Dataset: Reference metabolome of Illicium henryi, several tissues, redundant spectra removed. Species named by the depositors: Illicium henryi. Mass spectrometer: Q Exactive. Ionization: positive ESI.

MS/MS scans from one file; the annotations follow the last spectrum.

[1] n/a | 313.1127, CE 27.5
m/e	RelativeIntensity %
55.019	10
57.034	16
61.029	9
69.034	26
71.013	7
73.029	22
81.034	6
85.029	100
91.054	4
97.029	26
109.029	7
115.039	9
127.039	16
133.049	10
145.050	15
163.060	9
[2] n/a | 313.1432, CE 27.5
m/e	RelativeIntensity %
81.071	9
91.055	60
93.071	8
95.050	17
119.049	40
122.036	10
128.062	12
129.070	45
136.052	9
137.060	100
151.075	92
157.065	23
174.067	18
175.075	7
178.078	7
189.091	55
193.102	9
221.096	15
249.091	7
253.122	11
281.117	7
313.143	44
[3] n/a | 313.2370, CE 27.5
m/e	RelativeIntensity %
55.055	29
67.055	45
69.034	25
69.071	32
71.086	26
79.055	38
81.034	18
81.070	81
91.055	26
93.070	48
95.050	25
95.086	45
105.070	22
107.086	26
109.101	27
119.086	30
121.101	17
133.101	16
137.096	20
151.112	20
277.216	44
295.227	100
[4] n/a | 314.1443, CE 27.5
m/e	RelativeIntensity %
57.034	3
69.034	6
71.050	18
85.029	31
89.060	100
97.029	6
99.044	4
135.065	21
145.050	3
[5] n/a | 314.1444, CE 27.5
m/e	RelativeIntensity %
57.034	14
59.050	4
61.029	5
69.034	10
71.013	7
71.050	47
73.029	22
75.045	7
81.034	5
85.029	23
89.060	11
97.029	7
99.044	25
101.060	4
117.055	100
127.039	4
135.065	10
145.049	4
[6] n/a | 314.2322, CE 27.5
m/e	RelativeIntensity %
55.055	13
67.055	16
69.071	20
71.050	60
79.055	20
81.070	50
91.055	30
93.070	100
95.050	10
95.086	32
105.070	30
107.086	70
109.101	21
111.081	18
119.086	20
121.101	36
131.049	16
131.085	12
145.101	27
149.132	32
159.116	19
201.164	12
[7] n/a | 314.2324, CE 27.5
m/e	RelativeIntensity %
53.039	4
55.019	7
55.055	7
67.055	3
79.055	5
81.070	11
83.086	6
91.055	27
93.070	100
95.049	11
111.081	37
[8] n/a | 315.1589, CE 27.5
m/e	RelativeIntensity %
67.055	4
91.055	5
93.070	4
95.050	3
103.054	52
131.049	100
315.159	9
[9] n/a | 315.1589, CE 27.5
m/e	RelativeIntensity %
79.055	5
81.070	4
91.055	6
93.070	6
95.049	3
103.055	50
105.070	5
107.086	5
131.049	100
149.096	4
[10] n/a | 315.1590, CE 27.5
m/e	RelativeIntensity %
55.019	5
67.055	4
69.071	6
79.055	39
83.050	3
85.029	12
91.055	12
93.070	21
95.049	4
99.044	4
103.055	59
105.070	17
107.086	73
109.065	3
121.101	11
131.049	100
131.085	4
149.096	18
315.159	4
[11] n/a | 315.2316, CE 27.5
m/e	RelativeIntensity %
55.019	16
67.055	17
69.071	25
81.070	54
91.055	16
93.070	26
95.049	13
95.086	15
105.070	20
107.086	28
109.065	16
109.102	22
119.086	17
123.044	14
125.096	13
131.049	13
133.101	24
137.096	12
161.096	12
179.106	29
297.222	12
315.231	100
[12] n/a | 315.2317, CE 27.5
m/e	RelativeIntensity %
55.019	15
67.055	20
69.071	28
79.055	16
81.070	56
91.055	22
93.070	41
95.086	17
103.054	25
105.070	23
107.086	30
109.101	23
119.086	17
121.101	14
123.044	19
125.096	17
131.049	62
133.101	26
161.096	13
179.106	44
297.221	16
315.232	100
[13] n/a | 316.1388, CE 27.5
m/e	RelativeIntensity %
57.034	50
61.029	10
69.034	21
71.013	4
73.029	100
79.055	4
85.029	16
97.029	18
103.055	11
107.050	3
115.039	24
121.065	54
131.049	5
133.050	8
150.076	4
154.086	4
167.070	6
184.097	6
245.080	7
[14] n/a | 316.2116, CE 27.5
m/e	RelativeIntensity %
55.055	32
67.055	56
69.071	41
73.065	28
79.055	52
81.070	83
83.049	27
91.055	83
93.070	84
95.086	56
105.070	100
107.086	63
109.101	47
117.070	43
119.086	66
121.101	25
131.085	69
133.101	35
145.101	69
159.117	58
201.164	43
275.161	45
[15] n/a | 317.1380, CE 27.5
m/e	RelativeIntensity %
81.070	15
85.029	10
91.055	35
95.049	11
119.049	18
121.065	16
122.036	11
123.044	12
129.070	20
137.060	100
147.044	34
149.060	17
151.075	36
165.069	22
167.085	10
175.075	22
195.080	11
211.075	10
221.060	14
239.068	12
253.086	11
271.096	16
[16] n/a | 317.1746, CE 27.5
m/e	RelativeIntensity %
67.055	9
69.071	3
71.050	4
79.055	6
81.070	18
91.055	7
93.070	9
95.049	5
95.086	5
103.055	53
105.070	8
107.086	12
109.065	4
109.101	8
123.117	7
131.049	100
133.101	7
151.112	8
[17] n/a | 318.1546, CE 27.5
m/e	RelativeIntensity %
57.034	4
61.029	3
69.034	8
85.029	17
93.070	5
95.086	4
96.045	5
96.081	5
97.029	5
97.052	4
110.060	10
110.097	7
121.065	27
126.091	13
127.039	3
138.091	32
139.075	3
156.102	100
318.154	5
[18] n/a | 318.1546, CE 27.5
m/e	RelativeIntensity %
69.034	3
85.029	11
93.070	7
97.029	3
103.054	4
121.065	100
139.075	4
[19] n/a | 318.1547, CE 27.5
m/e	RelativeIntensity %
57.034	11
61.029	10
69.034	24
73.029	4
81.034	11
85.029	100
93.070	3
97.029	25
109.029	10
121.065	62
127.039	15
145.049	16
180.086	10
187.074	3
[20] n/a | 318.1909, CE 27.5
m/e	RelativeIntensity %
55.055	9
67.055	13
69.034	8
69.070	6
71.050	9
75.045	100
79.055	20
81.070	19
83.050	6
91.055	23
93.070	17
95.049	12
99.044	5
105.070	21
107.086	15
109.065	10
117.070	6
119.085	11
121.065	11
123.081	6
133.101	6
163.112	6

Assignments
1 (313.1127): Ion formula C11H21O10+; adduct and structure open.
Annotated peaks: 55.019 = C3H3O+ | 57.034 = C3H5O+ | 61.029 = C2H5O2+ | 69.034 = C4H5O+ | 71.013 = C3H3O2+ | 73.029 = C3H5O2+ | 81.034 = C5H5O+ | 85.029 = C4H5O2+ | 91.054 = C7H7+ | 97.029 = C5H5O2+ | 109.029 = C6H5O2+ | 115.039 = C5H7O3+ (C6H14O7 lost) | 127.039 = C6H7O3+ (C5H14O7 lost) | 133.049 = C5H9O4+ (C6H12O6 lost) | 145.050 = C6H9O4+ (C5H12O6 lost) | 163.060 = C6H11O5+ (C5H10O5 lost)
2 (313.1432): Ion formula C19H21O4+; adduct and structure open.
Annotated peaks: 81.071 = C6H9+ | 91.055 = C7H7+ | 93.071 = C7H9+ | 95.050 = C6H7O+ | 119.049 = C8H7O+ (C11H14O3 lost) | 122.036 = C7H6O2+• | 128.062 = C10H8+• | 129.070 = C10H9+ (C9H12O4 lost) | 137.060 = C8H9O2+ (C11H12O2 lost) | 151.075 = C9H11O2+ (C10H10O2 lost) | 157.065 = C11H9O+ (C8H12O3 lost) | 174.067 = C11H10O2+• | 175.075 = C11H11O2+ (C8H10O2 lost) | 189.091 = C12H13O2+ (C7H8O2 lost) | 193.102 = C15H13+ (C4H8O4 lost) | 221.096 = C16H13O+ (C3H8O3 lost) | 249.091 = C17H13O2+ (C2H8O2 lost) | 253.122 = C17H17O2+ (C2H4O2 lost) | 281.117 = C18H17O3+ (CH4O lost) | 313.143 = C19H21O4+ (precursor)
3 (313.2370): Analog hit: FA 18:3;O | [M+H]+ | delta +18.0106 | +H2O. That gives C18H33O4+. Most simply water added: a hydrated form, or a less dehydrated ion of the same compound, position undetermined. The link is tentative.
Annotated peaks: 55.055 = C4H7+ | 67.055 = C5H7+ | 69.071 = C5H9+ | 71.086 = C5H11+ | 79.055 = C6H7+ | 81.034 = C5H5O+ | 81.070 = C6H9+ | 91.055 = C7H7+ | 93.070 = C7H9+ | 95.050 = C6H7O+ | 95.086 = C7H11+ | 105.070 = C8H9+ | 107.086 = C8H11+ | 109.101 = C8H13+ | 119.086 = C9H11+ (C9H22O4 lost) | 121.101 = C9H13+ (C9H20O4 lost) | 133.101 = C10H13+ (C8H20O4 lost) | 137.096 = C9H13O+ (C9H20O3 lost) | 151.112 = C10H15O+ (C8H18O3 lost) | 295.227 = C18H31O3+ (H2O lost)
4 (314.1443): C11H24NO9+; most likely C11H20O9 as [M+NH4]+. No structure assigned.
Annotated peaks: 69.034 = C4H5O+ | 71.050 = C4H7O+ | 85.029 = C4H5O2+ | 89.060 = C4H9O2+ | 97.029 = C5H5O2+ | 99.044 = C5H7O2+ | 135.065 = C5H11O4+ (C6H13NO5 lost)
5 (314.1444): Level 3: related to the [M+NH4]+ ion of 2-methylidene-4-[(2R,3R,4S,5S,6R)-3,4,5-trihydroxy-6-(hydroxymethyl)oxan-2-yl]oxybutanoic acid, C=C(CCOC1OC(CO)C(O)C(O)C1O)C(=O)O, with +H2O (+18.0106 Da). That gives C11H24NO9+. The link is tentative.
Annotated peaks: 57.034 = C3H5O+ | 59.050 = C3H7O+ | 61.029 = C2H5O2+ | 69.034 = C4H5O+ | 71.050 = C4H7O+ | 73.029 = C3H5O2+ | 75.045 = C3H7O2+ | 81.034 = C5H5O+ | 85.029 = C4H5O2+ | 89.060 = C4H9O2+ | 97.029 = C5H5O2+ | 99.044 = C5H7O2+ | 117.055 = C5H9O3+ (C6H15NO6 lost) | 127.039 = C6H7O3+ (C5H17NO6 lost)
6 (314.2322): C17H32NO4+; most likely C17H28O4 as [M+NH4]+. No structure assigned.
Annotated peaks: 55.055 = C4H7+ | 67.055 = C5H7+ | 69.071 = C5H9+ | 71.050 = C4H7O+ | 79.055 = C6H7+ | 81.070 = C6H9+ | 91.055 = C7H7+ | 93.070 = C7H9+ | 95.050 = C6H7O+ | 95.086 = C7H11+ | 105.070 = C8H9+ | 107.086 = C8H11+ | 109.101 = C8H13+ | 111.081 = C7H11O+ | 119.086 = C9H11+ (C8H21NO4 lost) | 121.101 = C9H13+ (C8H19NO4 lost) | 131.049 = C9H7O+ (C8H25NO3 lost) | 131.085 = C10H11+ (C7H21NO4 lost) | 145.101 = C11H13+ (C6H19NO4 lost) | 149.132 = C11H17+ (C6H15NO4 lost) | 159.116 = C12H15+ (C5H17NO4 lost) | 201.164 = C15H21+ (C2H11NO4 lost)
7 (314.2324): Ion formula C17H32NO4+; adduct and structure open.
Annotated peaks: 53.039 = C4H5+ | 55.019 = C3H3O+ | 55.055 = C4H7+ | 79.055 = C6H7+ | 81.070 = C6H9+ | 83.086 = C6H11+ | 91.055 = C7H7+ | 93.070 = C7H9+ | 95.049 = C6H7O+ | 111.081 = C7H11O+
8 (315.1589): Ion formula C19H23O4+; adduct and structure open.
Annotated peaks: 67.055 = C5H7+ | 91.055 = C7H7+ | 93.070 = C7H9+ | 103.054 = C8H7+ | 131.049 = C9H7O+ (C10H16O3 lost) | 315.159 = C19H23O4+ (precursor)
9 (315.1589): Ion formula C19H23O4+; adduct and structure open.
Annotated peaks: 79.055 = C6H7+ | 81.070 = C6H9+ | 91.055 = C7H7+ | 93.070 = C7H9+ | 103.055 = C8H7+ | 105.070 = C8H9+ | 107.086 = C8H11+ | 131.049 = C9H7O+ (C10H16O3 lost)
10 (315.1590): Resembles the [M+H-H2O]+ spectrum of a known compound (CC(C)C1C(OC(=O)C=Cc2ccccc2)CC2(C)OC2CCC2(C)OC2C1O, m/z 383.2217); the precursor differs by -C5H8. Ion formula C19H23O4+. The formula is firmer than the structure.
Annotated peaks: 55.019 = C3H3O+ | 67.055 = C5H7+ | 69.071 = C5H9+ | 79.055 = C6H7+ | 83.050 = C5H7O+ | 91.055 = C7H7+ | 93.070 = C7H9+ | 95.049 = C6H7O+ | 103.055 = C8H7+ | 105.070 = C8H9+ | 107.086 = C8H11+ | 109.065 = C7H9O+ | 121.101 = C9H13+ (C10H10O4 lost) | 131.049 = C9H7O+ (C10H16O3 lost) | 131.085 = C10H11+ (C9H12O4 lost) | 149.096 = C10H13O+ (C9H10O3 lost) | 315.159 = C19H23O4+ (precursor)
11 (315.2316): Ion formula C21H31O2+; adduct and structure open.
Annotated peaks: 55.019 = C3H3O+ | 67.055 = C5H7+ | 69.071 = C5H9+ | 81.070 = C6H9+ | 91.055 = C7H7+ | 93.070 = C7H9+ | 95.049 = C6H7O+ | 95.086 = C7H11+ | 105.070 = C8H9+ | 107.086 = C8H11+ | 109.065 = C7H9O+ | 109.102 = C8H13+ | 119.086 = C9H11+ (C12H20O2 lost) | 123.044 = C7H7O2+ (C14H24 lost) | 125.096 = C8H13O+ (C13H18O lost) | 131.049 = C9H7O+ (C12H24O lost) | 133.101 = C10H13+ (C11H18O2 lost) | 137.096 = C9H13O+ (C12H18O lost) | 161.096 = C11H13O+ (C10H18O lost) | 179.106 = C11H15O2+ (C10H16 lost) | 297.222 = C21H29O+ (H2O lost) | 315.231 = C21H31O2+ (precursor)
12 (315.2317): Ion formula C21H31O2+; adduct and structure open.
Annotated peaks: 55.019 = C3H3O+ | 67.055 = C5H7+ | 69.071 = C5H9+ | 79.055 = C6H7+ | 81.070 = C6H9+ | 91.055 = C7H7+ | 93.070 = C7H9+ | 95.086 = C7H11+ | 103.054 = C8H7+ | 105.070 = C8H9+ | 107.086 = C8H11+ | 109.101 = C8H13+ | 119.086 = C9H11+ (C12H20O2 lost) | 121.101 = C9H13+ (C12H18O2 lost) | 123.044 = C7H7O2+ (C14H24 lost) | 125.096 = C8H13O+ (C13H18O lost) | 131.049 = C9H7O+ (C12H24O lost) | 133.101 = C10H13+ (C11H18O2 lost) | 161.096 = C11H13O+ (C10H18O lost) | 179.106 = C11H15O2+ (C10H16 lost) | 297.221 = C21H29O+ (H2O lost) | 315.232 = C21H31O2+ (precursor)
13 (316.1388): C14H22NO7+; most likely C14H18O7 as [M+NH4]+. No structure assigned. Likely class: Organooxygen compounds.
Annotated peaks: 57.034 = C3H5O+ | 61.029 = C2H5O2+ | 69.034 = C4H5O+ | 71.013 = C3H3O2+ | 73.029 = C3H5O2+ | 85.029 = C4H5O2+ | 97.029 = C5H5O2+ | 103.055 = C8H7+ | 115.039 = C5H7O3+ | 121.065 = C8H9O+ (C6H13NO6 lost) | 131.049 = C9H7O+ (C5H15NO6 lost) | 133.050 = C5H9O4+ (C9H13NO3 lost) | 150.076 = C5H12NO4+ (C9H10O3 lost) | 154.086 = C8H12NO2+ (C6H10O5 lost) | 167.070 = C9H11O3+ (C5H11NO4 lost) | 184.097 = C9H14NO3+ (C5H8O4 lost) | 245.080 = C14H13O4+ (H9NO3 lost)
14 (316.2116): Ion formula C16H30NO5+; adduct and structure open.
Annotated peaks: 55.055 = C4H7+ | 67.055 = C5H7+ | 69.071 = C5H9+ | 73.065 = C4H9O+ | 79.055 = C6H7+ | 81.070 = C6H9+ | 83.049 = C5H7O+ | 91.055 = C7H7+ | 93.070 = C7H9+ | 95.086 = C7H11+ | 105.070 = C8H9+ | 107.086 = C8H11+ | 109.101 = C8H13+ | 117.070 = C9H9+ (C7H21NO5 lost) | 119.086 = C9H11+ (C7H19NO5 lost) | 121.101 = C9H13+ (C7H17NO5 lost) | 131.085 = C10H11+ (C6H19NO5 lost) | 133.101 = C10H13+ (C6H17NO5 lost) | 145.101 = C11H13+ (C5H17NO5 lost) | 159.117 = C12H15+ (C4H15NO5 lost) | 201.164 = C15H21+ (CH9NO5 lost)
15 (317.1380): C18H21O5+; most likely C18H20O5 as [M+H]+. No structure assigned.
Annotated peaks: 81.070 = C6H9+ | 85.029 = C4H5O2+ | 91.055 = C7H7+ | 95.049 = C6H7O+ | 119.049 = C8H7O+ (C10H14O4 lost) | 121.065 = C8H9O+ (C10H12O4 lost) | 122.036 = C7H6O2+• | 123.044 = C7H7O2+ (C11H14O3 lost) | 129.070 = C10H9+ (C8H12O5 lost) | 137.060 = C8H9O2+ (C10H12O3 lost) | 147.044 = C9H7O2+ (C9H14O3 lost) | 149.060 = C9H9O2+ (C9H12O3 lost) | 151.075 = C9H11O2+ (C9H10O3 lost) | 165.069 = C13H9+ (C5H12O5 lost) | 167.085 = C13H11+ (C5H10O5 lost) | 175.075 = C11H11O2+ (C7H10O3 lost) | 195.080 = C14H11O+ (C4H10O4 lost) | 211.075 = C14H11O2+ (C4H10O3 lost) | 221.060 = C15H9O2+ (C3H12O3 lost) | 253.086 = C16H13O3+ (C2H8O2 lost) | 271.096 = C16H15O4+ (C2H6O lost)
16 (317.1746): C19H25O4+; most likely C19H24O4 as [M+H]+. No structure assigned.
Annotated peaks: 67.055 = C5H7+ | 79.055 = C6H7+ | 81.070 = C6H9+ | 91.055 = C7H7+ | 93.070 = C7H9+ | 95.049 = C6H7O+ | 95.086 = C7H11+ | 103.055 = C8H7+ | 105.070 = C8H9+ | 107.086 = C8H11+ | 109.065 = C7H9O+ | 109.101 = C8H13+ | 123.117 = C9H15+ (C10H10O4 lost) | 131.049 = C9H7O+ (C10H18O3 lost) | 133.101 = C10H13+ (C9H12O4 lost) | 151.112 = C10H15O+ (C9H10O3 lost)
17 (318.1546): C14H24NO7+; most likely C14H23NO7 as [M+H]+. No structure assigned.
Annotated peaks: 69.034 = C4H5O+ | 85.029 = C4H5O2+ | 93.070 = C7H9+ | 96.045 = C5H6NO+ | 96.081 = C6H10N+ | 97.029 = C5H5O2+ | 110.060 = C6H8NO+ | 110.097 = C7H12N+ | 121.065 = C8H9O+ (C6H15NO6 lost) | 126.091 = C7H12NO+ (C7H12O6 lost) | 138.091 = C8H12NO+ (C6H12O6 lost) | 156.102 = C8H14NO2+ (C6H10O5 lost) | 318.154 = C14H24NO7+ (precursor)
18 (318.1546): C14H24NO7+; most likely C14H20O7 as [M+NH4]+. No structure assigned.
Annotated peaks: 85.029 = C4H5O2+ | 93.070 = C7H9+ | 121.065 = C8H9O+ (C6H15NO6 lost) | 139.075 = C8H11O2+ (C6H13NO5 lost)
19 (318.1547): Putatively Salidroside (C14H20O7, [M+NH4]+): OCC1OC(OCCc2ccc(O)cc2)C(O)C(O)C1O The spectrum does not separate it from 2-[4-(2-hydroxyethyl)phenoxy]-6-(hydroxymethyl)oxane-3,4,5-triol (OCCc1ccc(OC2OC(CO)C(O)C(O)C2O)cc1).
Annotated peaks: 57.034 = C3H5O+ | 61.029 = C2H5O2+ | 69.034 = C4H5O+ | 73.029 = C3H5O2+ | 81.034 = C5H5O+ | 85.029 = C4H5O2+ | 93.070 = C7H9+ | 97.029 = C5H5O2+ | 109.029 = C6H5O2+ | 121.065 = C8H9O+ (C6H15NO6 lost) | 127.039 = C6H7O3+ (C8H17NO4 lost) | 145.049 = C6H9O4+ (C8H15NO3 lost)
20 (318.1909): Ion formula C15H28NO6+; adduct and structure open.
Annotated peaks: 55.055 = C4H7+ | 67.055 = C5H7+ | 69.034 = C4H5O+ | 69.070 = C5H9+ | 71.050 = C4H7O+ | 75.045 = C3H7O2+ | 79.055 = C6H7+ | 81.070 = C6H9+ | 83.050 = C5H7O+ | 91.055 = C7H7+ | 93.070 = C7H9+ | 95.049 = C6H7O+ | 99.044 = C5H7O2+ | 105.070 = C8H9+ | 107.086 = C8H11+ | 109.065 = C7H9O+ | 117.070 = C9H9+ | 119.085 = C9H11+ (C6H17NO6 lost) | 121.065 = C8H9O+ (C7H19NO5 lost) | 123.081 = C8H11O+ (C7H17NO5 lost) | 133.101 = C10H13+ (C5H15NO6 lost) | 163.112 = C11H15O+ (C4H13NO5 lost)
